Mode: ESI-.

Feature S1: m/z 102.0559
102.056/100 (C4H8NO2- precursor)
84.045/11 (C4H6NO- (loss of H2O))
50.970/4
57.993/4 (CNO2- (loss of C3H8))
Likely formula C4H9NO2 ([M-H]-, ion C4H8NO2-). tR 2.3 min. Energy setting: 40.
Ranked candidates for C4H9NO2 [M-H]-: gamma-Aminobutyric acid, NCCCC(=O)O 0.11; other 0.89

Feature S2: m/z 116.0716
59.014/100 (C2H3O2- (loss of C3H7N))
74.025/18 (C2H4NO2- (loss of C3H6))
72.009/14 (C2H2NO2- (loss of C3H8))
The ion is C5H10NO2-. Class: Carboxylic acids and derivatives. tR 2.2 min. Energy setting: 40.

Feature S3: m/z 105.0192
59.014/100 (C2H3O2- (loss of CH2O2))
105.019/39 (C3H5O4- precursor)
72.993/16 (C2HO3- (loss of CH4O))
74.109/11
63.918/10
The ion is C3H5O4-. Class: Organooxygen compounds. tR 2.2 min. Energy setting: 40.

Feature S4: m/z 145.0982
145.098/100 (C6H13N2O2- precursor)
59.014/14 (C2H3O2- (loss of C4H10N2))
101.061/5 (C5H9O2- (loss of CH4N2))
83.050/4 (C5H7O- (loss of CH6N2O))
87.009/3
50.971/2
101.900/2
The ion is C6H13N2O2-. tR 2.3 min. Energy setting: 40.

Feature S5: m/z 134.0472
134.047/100 (C5H4N5- precursor)
90.010/20 (C4N3- (loss of CH4N2))
107.036/10 (C4H3N4- (loss of HCN))
55.949/2
92.025/2 (C4H2N3- (loss of CH2N2))
98.040/2
The ion is C5H4N5-. tR 2.3 min. Energy setting: 40.

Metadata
Species named by the depositors: Homo sapiens
MS platform: Thermo Q Exactive Plus Orbitrap
Sample: material: Brain; chromatography: HILIC; Water''s Xbridge amide (100 x 3mm, 3.5 um)
Title: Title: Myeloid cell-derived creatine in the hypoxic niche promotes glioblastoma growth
